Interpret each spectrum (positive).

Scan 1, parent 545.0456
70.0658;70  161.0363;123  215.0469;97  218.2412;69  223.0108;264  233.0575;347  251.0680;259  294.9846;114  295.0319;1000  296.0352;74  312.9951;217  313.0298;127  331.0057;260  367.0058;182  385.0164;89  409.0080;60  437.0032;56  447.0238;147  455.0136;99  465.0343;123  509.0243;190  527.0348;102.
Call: Formula C16H10F2N8O12 ([M+H]+), rings plus double bonds: 15. No structure assigned. Observed at 5.0 min.
Peaks: 527.0348 C16H9F2N8O11+ | 509.0243 C16H7F2N8O10+ | 215.0469 C8H8FN2O4+

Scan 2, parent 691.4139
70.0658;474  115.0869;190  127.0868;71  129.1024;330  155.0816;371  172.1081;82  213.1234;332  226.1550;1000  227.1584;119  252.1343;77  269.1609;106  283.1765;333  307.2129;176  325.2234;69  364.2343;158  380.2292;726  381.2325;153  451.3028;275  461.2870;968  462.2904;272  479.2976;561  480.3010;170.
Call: Ion C33H55N8O8+, likely [M+H]+ of C33H54N8O8; structure open. Estimated probability 0.99. Observed at 4.8 min.
Possible structures for C33H54N8O8 [M+H]+ (probability): CC(C)C(NC(=O)C(CCCCN)NC(=O)C1CCCN1C(=O)CNC(=O)C1CCCN1)C(=O)N1CCCC1C(=O)N1CCCC1C(=O)O (in silico), p=21% | something else, p=79%
Peaks: 479.2976 C23H39N6O5+ | 252.1343 C12H18N3O3+ | 226.1550 C11H20N3O2+ | 213.1234 C10H17N2O3+ | 172.1081 C7H14N3O2+ | 155.0816 C7H11N2O2+ | 129.1024 C6H13N2O+ | 127.0868 C6H11N2O+ | 115.0869 C5H11N2O+ | 70.0658 C4H8N+

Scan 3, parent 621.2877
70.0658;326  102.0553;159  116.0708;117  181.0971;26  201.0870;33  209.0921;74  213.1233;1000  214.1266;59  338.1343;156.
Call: Ion C28H41N6O10+, likely [M+H]+ of C28H40N6O10; structure open. Class: Polypeptides. Estimated probability 0.99. Observed at 6.2 min.
Possible structures for C28H40N6O10 [M+H]+ (probability): CC(NC(=O)C(CCC(=O)O)NC(=O)C1CCCN1C(=O)C1CCC(=O)N1)C(=O)N1CCCC1C(=O)N1CCCC1C(=O)O (in silico), p=16% | something else, p=84%
Peaks: 213.1233 C10H17N2O3+ | 209.0921 C10H13N2O3+ | 116.0708 C5H10NO2+ | 102.0553 C4H8NO2+ | 70.0658 C4H8N+

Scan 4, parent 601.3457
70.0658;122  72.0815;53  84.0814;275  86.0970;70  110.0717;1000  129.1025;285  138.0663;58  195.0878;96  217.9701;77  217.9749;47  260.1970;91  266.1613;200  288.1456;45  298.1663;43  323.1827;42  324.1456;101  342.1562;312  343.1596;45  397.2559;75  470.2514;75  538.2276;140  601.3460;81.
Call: Ion C29H45N8O6+, likely [M+H]+ of C29H44N8O6; structure open. Estimated probability 0.99. Observed at 5.1 min.
Peaks: 601.3460 C29H45N8O6+ precursor | 470.2514 C23H32N7O4+ | 397.2559 C18H33N6O4+ | 342.1562 C17H20N5O3+ | 323.1827 C14H23N6O3+ | 260.1970 C12H26N3O3+ | 138.0663 C6H8N3O+ | 129.1025 C6H13N2O+ | 110.0717 C5H8N3+ | 86.0970 C5H12N+ | 84.0814 C5H10N+ | 72.0815 C4H10N+ | 70.0658 C4H8N+

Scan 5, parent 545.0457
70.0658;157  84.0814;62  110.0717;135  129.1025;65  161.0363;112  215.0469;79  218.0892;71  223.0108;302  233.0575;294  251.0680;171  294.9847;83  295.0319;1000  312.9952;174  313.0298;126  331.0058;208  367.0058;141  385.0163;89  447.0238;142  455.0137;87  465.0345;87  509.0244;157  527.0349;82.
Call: Level 4: C16H10F2N8O12 | [M+H]+. Observed at 5.5 min.
Peaks: 527.0349 C16H9F2N8O11+ | 509.0244 C16H7F2N8O10+ | 215.0469 C8H8FN2O4+

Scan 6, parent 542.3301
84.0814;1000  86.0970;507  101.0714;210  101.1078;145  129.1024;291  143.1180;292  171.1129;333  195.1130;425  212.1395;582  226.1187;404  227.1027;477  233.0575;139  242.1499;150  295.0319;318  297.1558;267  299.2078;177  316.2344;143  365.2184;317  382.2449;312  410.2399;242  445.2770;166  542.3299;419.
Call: Ion C24H44N7O7+, likely [M+H]+ of C24H43N7O7; structure open. Class: Carboxylic acids and derivatives. Estimated probability 0.99. Observed at 4.6 min.
Peaks: 542.3299 C24H44N7O7+ precursor | 445.2770 C19H37N6O6+ | 410.2399 C19H32N5O5+ | 382.2449 C18H32N5O4+ | 365.2184 C18H29N4O4+ | 316.2344 C14H30N5O3+ | 299.2078 C14H27N4O3+ | 297.1558 C13H21N4O4+ | 295.0319 C10H7N4O7+ | 242.1499 C11H20N3O3+ | 227.1027 C10H15N2O4+ | 226.1187 C10H16N3O3+ | 212.1395 C10H18N3O2+ | 195.1130 C10H15N2O2+ | 171.1129 C8H15N2O2+ | 143.1180 C7H15N2O+ | 129.1024 C6H13N2O+ | 101.1078 C5H13N2+ | 101.0714 C4H9N2O+ | 86.0970 C5H12N+ | 84.0814 C5H10N+

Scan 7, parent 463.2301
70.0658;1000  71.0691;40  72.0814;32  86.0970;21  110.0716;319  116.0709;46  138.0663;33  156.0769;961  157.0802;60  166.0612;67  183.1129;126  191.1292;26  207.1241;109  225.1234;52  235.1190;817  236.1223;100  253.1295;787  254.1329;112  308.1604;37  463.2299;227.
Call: Ion C21H31N6O6+, likely [M+H]+ of C21H30N6O6; structure open. Estimated probability 0.99. Observed at 5.0 min.
Possible structures for C21H30N6O6 [M+H]+ (probability): CC(C)C(NC(=O)C1CCC(=O)N1)C(=O)N1CCCC1C(=O)NC(Cc1cnc[nH]1)C(=O)O (in silico), p=10% | something else, p=90%
Peaks: 463.2299 C21H31N6O6+ precursor | 253.1295 C11H17N4O3+ | 225.1234 C11H17N2O3+ | 183.1129 C9H15N2O2+ | 166.0612 C7H8N3O2+ | 156.0769 C6H10N3O2+ | 116.0709 C5H10NO2+ | 110.0716 C5H8N3+ | 70.0658 C4H8N+

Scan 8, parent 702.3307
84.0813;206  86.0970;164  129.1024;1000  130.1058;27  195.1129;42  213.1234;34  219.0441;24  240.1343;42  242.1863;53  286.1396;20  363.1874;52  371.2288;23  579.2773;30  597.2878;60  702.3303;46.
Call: Ion C29H48N7O13+, likely [M+H]+ of C29H47N7O13; structure open. Estimated probability 0.93. Observed at 4.4 min.
Peaks: 702.3303 C29H48N7O13+ precursor | 597.2878 C26H41N6O10+ | 242.1863 C12H24N3O2+ | 240.1343 C11H18N3O3+ | 195.1129 C10H15N2O2+ | 129.1024 C6H13N2O+ | 86.0970 C5H12N+ | 84.0813 C5H10N+

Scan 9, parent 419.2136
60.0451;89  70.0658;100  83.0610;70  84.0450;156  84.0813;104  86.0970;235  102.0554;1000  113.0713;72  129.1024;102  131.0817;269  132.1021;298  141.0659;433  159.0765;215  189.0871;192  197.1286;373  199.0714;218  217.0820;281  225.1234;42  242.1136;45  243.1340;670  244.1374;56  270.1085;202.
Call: Ion C17H31N4O8+, likely [M+H]+ of C17H30N4O8; structure open. Estimated probability 1.00. Observed at 5.1 min.
Peaks: 270.1085 C11H16N3O5+ | 243.1340 C11H19N2O4+ | 242.1136 C10H16N3O4+ | 225.1234 C11H17N2O3+ | 217.0820 C8H13N2O5+ | 199.0714 C8H11N2O4+ | 197.1286 C10H17N2O2+ | 189.0871 C7H13N2O4+ | 159.0765 C6H11N2O3+ | 141.0659 C6H9N2O2+ | 132.1021 C6H14NO2+ | 131.0817 C5H11N2O2+ | 129.1024 C6H13N2O+ | 113.0713 C5H9N2O+ | 102.0554 C4H8NO2+ | 86.0970 C5H12N+ | 84.0813 C5H10N+ | 84.0450 C4H6NO+ | 83.0610 C4H7N2+ | 70.0658 C4H8N+ | 60.0451 C2H6NO+

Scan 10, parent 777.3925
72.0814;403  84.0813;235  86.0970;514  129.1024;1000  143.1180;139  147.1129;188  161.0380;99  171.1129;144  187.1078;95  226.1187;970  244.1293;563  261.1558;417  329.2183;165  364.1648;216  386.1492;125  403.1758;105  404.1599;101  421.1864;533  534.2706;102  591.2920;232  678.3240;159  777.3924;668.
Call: Ion C31H57N10O11S+, likely [M+H]+ of C31H56N10O11S; structure open. Estimated probability 0.96. Observed at 4.9 min.
Peaks: 777.3924 C31H57N10O11S+ precursor | 678.3240 C26H48N9O10S+ | 261.1558 C10H21N4O4+ | 244.1293 C10H18N3O4+ | 226.1187 C10H16N3O3+ | 187.1078 C8H15N2O3+ | 171.1129 C8H15N2O2+ | 161.0380 C5H9N2O2S+ | 147.1129 C6H15N2O2+ | 143.1180 C7H15N2O+ | 129.1024 C6H13N2O+ | 86.0970 C5H12N+ | 84.0813 C5H10N+ | 72.0814 C4H10N+

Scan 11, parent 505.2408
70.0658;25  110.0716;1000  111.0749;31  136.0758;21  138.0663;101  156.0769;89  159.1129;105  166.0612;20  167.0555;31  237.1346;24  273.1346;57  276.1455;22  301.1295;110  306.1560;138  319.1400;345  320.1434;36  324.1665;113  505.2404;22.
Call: Ion C23H33N6O7+, likely [M+H]+ of C23H32N6O7; structure open. Class: Polypeptides. Estimated probability 1.00. Observed at 4.5 min.
Possible structures for C23H32N6O7 [M+H]+ (probability): CC(C)C(NC(=O)C(N)CO)C(=O)NC(Cc1cnc[nH]1)C(=O)NC(Cc1ccc(O)cc1)C(=O)O (in silico), p=18% | something else, p=82%
Peaks: 505.2404 C23H33N6O7+ precursor | 324.1665 C14H22N5O4+ | 319.1400 C15H19N4O4+ | 159.1129 C7H15N2O2+ | 156.0769 C6H10N3O2+ | 138.0663 C6H8N3O+ | 110.0716 C5H8N3+

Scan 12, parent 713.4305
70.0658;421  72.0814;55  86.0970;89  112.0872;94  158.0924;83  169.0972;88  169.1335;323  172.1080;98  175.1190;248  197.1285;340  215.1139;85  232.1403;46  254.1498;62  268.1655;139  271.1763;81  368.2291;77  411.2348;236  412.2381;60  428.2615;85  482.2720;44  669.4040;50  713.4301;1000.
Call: Ion C31H57N10O9+, likely [M+H]+ of C31H56N10O9; structure open. Class: Polypeptides. Estimated probability 0.99. Observed at 6.2 min.
Peaks: 713.4301 C31H57N10O9+ precursor | 669.4040 C29H53N10O8+ | 271.1763 C12H23N4O3+ | 268.1655 C13H22N3O3+ | 254.1498 C12H20N3O3+ | 232.1403 C8H18N5O3+ | 215.1139 C8H15N4O3+ | 197.1285 C10H17N2O2+ | 175.1190 C6H15N4O2+ | 172.1080 C7H14N3O2+ | 169.1335 C9H17N2O+ | 169.0972 C8H13N2O2+ | 158.0924 C6H12N3O2+ | 112.0872 C5H10N3+ | 86.0970 C5H12N+ | 72.0814 C4H10N+ | 70.0658 C4H8N+

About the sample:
Species: Vipera
MS platform: Q Exactive HF
Study design: Top-down proteomics of venoms from twelve Turkish viper species. Each venom was analysed native and after reduction with TCEP to characterise venom proteoforms including disulfide-bonded ones.
Preparation in this study: Venom samples analysed native or reduced with TCEP; top-down LC-MS/MS on Q Exactive HF.
Treatment: reduced with TCEP
Material: venom
Data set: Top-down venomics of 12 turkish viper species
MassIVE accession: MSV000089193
